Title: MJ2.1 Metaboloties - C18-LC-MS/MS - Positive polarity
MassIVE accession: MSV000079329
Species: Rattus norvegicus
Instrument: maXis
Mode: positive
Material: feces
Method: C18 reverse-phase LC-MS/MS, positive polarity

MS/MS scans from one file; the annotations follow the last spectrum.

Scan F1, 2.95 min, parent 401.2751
383.2213:305; 270.1817:391; 260.0583:336; 245.1866:1231 "C12H25N2O3+"; 225.1612:302; 185.1645:1049 "C10H21N2O+"; 171.1130:379; 166.0861:990 "C9H12NO2+"; 157.0973:788 "C7H13N2O2+"; 148.0753:676 "C9H10NO+"; 143.1184:275; 132.1023:243; 129.1021:2527 "C6H13N2O+"; 126.0913:1696 "C7H12NO+"; 120.0805:229; 87.0996:265; 86.0965:10000 "C5H12N+"; 84.0809:695 "C5H10N+"; 83.0856:625 "C6H11+"; 72.0811:3730 "C4H10N+"; 70.0655:977 "C4H8N+"; 55.0547:312
Scan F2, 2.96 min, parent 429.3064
348.0422:698; 231.1704:3247 "C11H23N2O3+"; 229.1545:1306 "C11H21N2O3+"; 199.1438:3682 "C10H19N2O2+"; 173.1288:1063 "C8H17N2O2+"; 171.1492:2888 "C9H19N2O+"; 154.0862:1033 "C8H12NO2+"; 143.1180:1107 "C7H15N2O+"; 136.0756:2935 "C8H10NO+"; 132.1019:936 "C6H14NO2+"; 121.0844:734; 120.0807:851 "C8H10N+"; 116.0705:2683 "C5H10NO2+"; 110.0712:598 "C5H8N3+"; 91.9257:609; 86.0966:6694 "C5H12N+"; 84.0810:2402 "C5H10N+"; 74.0602:630 "C3H8NO+"; 72.0811:10000 "C4H10N+"; 70.0655:5972 "C4H8N+"; 56.0498:598 "C3H6N+"; 55.0548:662 "C4H7+"
Scan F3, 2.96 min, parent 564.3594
547.3342:822 "C24H51O13+ (NH3 lost)"; 447.3456:283; 327.2018:248; 221.1389:367; 177.1123:2128 "C8H17O4+"; 175.0966:317; 133.0859:6611 "C6H13O3+"; 131.0703:281; 107.0704:285; 89.0598:10000 "C4H9O2+"; 87.0441:1085 "C4H7O2+"; 86.0964:526; 73.0650:258; 72.0810:279; 70.0654:325
Scan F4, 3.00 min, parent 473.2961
473.2905:450; 455.2829:309; 347.0778:366; 342.2026:872 "C16H28N3O5+"; 245.1866:372; 244.1391:376; 243.1336:5288 "C11H19N2O4+"; 231.1701:1976 "C11H23N2O3+"; 229.1546:335; 229.1181:1125 "C10H17N2O4+"; 215.1390:3313 "C10H19N2O3+"; 201.1234:1428 "C9H17N2O3+"; 196.8952:257; 132.1020:886 "C6H14NO2+"; 110.0716:273; 102.0550:956 "C4H8NO2+"; 99.0809:324; 86.0965:10000 "C5H12N+"; 84.0807:743 "C5H10N+"; 84.0444:316; 72.0811:5684 "C4H10N+"; 70.0655:1776 "C4H8N+"
Scan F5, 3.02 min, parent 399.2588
381.1103:658; 363.9491:639; 351.7669:680; 229.1544:7056 "C11H21N2O3+"; 201.1244:854; 147.0648:975 "C6H11O4+"; 143.1184:1154 "C7H15N2O+"; 140.0687:633; 129.1027:788 "C6H13N2O+"; 129.0539:991 "C6H9O3+"; 126.0915:994 "C7H12NO+"; 120.0808:1224 "C8H10N+"; 116.0708:2881 "C5H10NO2+"; 111.0442:1061 "C6H7O2+"; 110.0712:1212 "C5H8N3+"; 101.0597:823 "C5H9O2+"; 86.0966:7280 "C5H12N+"; 84.0808:2551 "C5H10N+"; 83.0857:771 "C6H11+"; 72.0808:3799 "C4H10N+"; 71.0857:1029 "C5H11+"; 70.0654:10000 "C4H8N+"
Scan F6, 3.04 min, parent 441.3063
370.2326:496 "C18H32N3O5+ (C4H9N lost)"; 229.1551:8633 "C11H21N2O3+"; 215.1394:1011 "C10H19N2O3+"; 214.0455:427 "C7H8N3O5+"; 196.0967:2061 "C10H14NO3+"; 185.1646:809 "C10H21N2O+"; 166.0864:531 "C9H12NO2+"; 157.1013:500 "C12H13+"; 136.0751:533 "C8H10NO+"; 129.1018:681 "C6H13N2O+"; 120.0808:2673 "C8H10N+"; 116.0708:793 "C5H10NO2+"; 110.0717:416 "C5H8N3+"; 109.1006:672 "C8H13+"; 86.0966:7534 "C5H12N+"; 84.0808:2671 "C5H10N+"; 84.0445:724 "C4H6NO+"; 81.0701:605 "C6H9+"; 72.0810:2588 "C4H10N+"; 70.0654:10000 "C4H8N+"; 63.0707:394; 59.0890:395
Scan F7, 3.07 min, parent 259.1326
259.1327:3911 "precursor"; 244.1096:992; 213.1273:291; 199.1118:1665 "C14H15O+ (C2H4O2 lost)"; 187.1076:639; 186.1040:10000 "C13H14O+•"; 146.1177:796; 86.0965:1875
Scan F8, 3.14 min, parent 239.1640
239.1626:1626 "precursor"; 221.1539:1642 "C14H21O2+ (H2O lost)"; 203.1429:515 "C14H19O+ (2 H2O lost)"; 193.1591:1656 "C13H21O+ (CH2O2 lost)"; 161.0960:654 "C11H13O+ (C3H10O2 lost)"; 147.1170:1201 "C11H15+ (C3H8O3 lost)"; 139.0752:690 "C8H11O2+"; 133.1012:831 "C10H13+"; 126.0914:2274; 125.1323:1204 "C9H17+"; 125.0964:521 "C8H13O+"; 115.0390:7393 "C5H7O3+"; 109.1012:10000 "C8H13+"; 107.0854:771 "C8H11+"; 87.0441:3105 "C4H7O2+"; 83.0857:2483 "C6H11+"; 81.0700:823 "C6H9+"; 71.0495:864 "C4H7O+"; 69.0702:2222 "C5H9+"; 69.0338:1927 "C4H5O+"; 67.0546:1306 "C5H7+"; 55.0547:870 "C4H7+"
Scan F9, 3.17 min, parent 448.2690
448.2672:10000 "precursor"; 432.2700:797; 431.2668:2769 "C25H37NO5+•"; 430.2575:869 "C25H36NO5+ (H2O lost)"; 415.2714:2688; 402.2646:3530 "C24H36NO4+ (CH2O2 lost)"; 388.2487:1069 "C23H34NO4+ (C2H4O2 lost)"; 302.2118:900 "C19H28NO2+"; 298.1796:1179 "C19H24NO2+"; 293.1829:844; 276.1598:1063 "C16H22NO3+"; 210.1134:1042 "C11H16NO3+"; 180.1021:1230 "C10H14NO2+"; 168.1017:842 "C9H14NO2+"; 129.1016:1042; 109.1009:977 "C8H13+"; 99.0805:866 "C6H11O+"; 86.0964:4834 "C5H12N+"; 84.0808:1160 "C5H10N+"; 81.0701:1169 "C6H9+"; 72.0810:2074 "C4H10N+"; 70.0655:3201 "C4H8N+"
Scan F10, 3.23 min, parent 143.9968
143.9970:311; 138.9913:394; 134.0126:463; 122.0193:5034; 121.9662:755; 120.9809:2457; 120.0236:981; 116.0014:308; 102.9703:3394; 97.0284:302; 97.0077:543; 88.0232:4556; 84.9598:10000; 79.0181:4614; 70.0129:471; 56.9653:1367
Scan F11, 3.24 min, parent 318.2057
318.2063:7676 "precursor"; 301.1986:1204; 301.1548:283; 300.1954:10000 "C19H26NO2+ (H2O lost)"; 300.1277:267; 299.1254:428; 283.1072:1018; 282.1195:483; 281.1176:616; 273.1599:432; 256.0971:280; 255.1127:736; 241.0964:504; 194.1178:252; 194.0812:1442 "C10H12NO3+"; 187.0752:569 "C12H11O2+"; 166.0863:1611 "C9H12NO2+"; 148.0757:1539 "C9H10NO+"; 133.0650:1057 "C9H9O+"; 107.0490:820 "C7H7O+"; 93.0697:262; 84.0808:503 "C5H10N+"
Scan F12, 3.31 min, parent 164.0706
164.0706:3154 "precursor"; 141.9783:413; 140.9826:364; 140.0705:305; 140.0299:2312; 139.9821:2113; 137.0794:418; 136.0758:10000 "C8H10NO+ (CO lost)"; 116.9662:1315; 105.0333:393; 100.0244:416

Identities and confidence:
F1 (401.2751): C19H37N4O5+; most likely C19H36N4O5 as [M+H]+. No structure assigned. Class: Polypeptides.
Candidates for C19H36N4O5 [M+H]+, with the chance of each: CC(C)CC(NC(=O)C(CC(C)C)NC(=O)C(NC(=O)CN)C(C)C)C(=O)O (in silico) (0.09); CCC(C)C(NC(=O)C(NC(=O)CN)C(C)C)C(=O)NC(CC(C)C)C(=O)O (in silico) (0.03); none of these (0.88)
F2 (429.3064): C21H41N4O5+; most likely C21H40N4O5 as [M+H]+. No structure assigned.
F3 (564.3594): The ion is C24H54NO13+. Class: Organooxygen compounds.
F4 (473.2961): C22H41N4O7+; most likely C22H40N4O7 as [M+H]+. No structure assigned.
F5 (399.2588): C19H35N4O5+; most likely C19H34N4O5 as [M+H]+. No structure assigned.
Candidates for C19H34N4O5 [M+H]+, with the chance of each: CCC(C)C(NC(=O)C1CCCN1C(=O)C(NC(=O)C(C)N)C(C)C)C(=O)O (0.10); none of these (0.90)
F6 (441.3063): C22H41N4O5+; most likely C22H40N4O5 as [M+H]+. No structure assigned.
F7 (259.1326): The ion is best explained as C16H19O3+.
F8 (239.1640): The ion is C14H23O3+.
F9 (448.2690): The ion is C25H38NO6+.
F10 (143.9968): No confident match or formula.
F11 (318.2057): The ion is C19H28NO3+.
F12 (164.0706): The ion is C9H10NO2+. This ion alone may not settle the call.
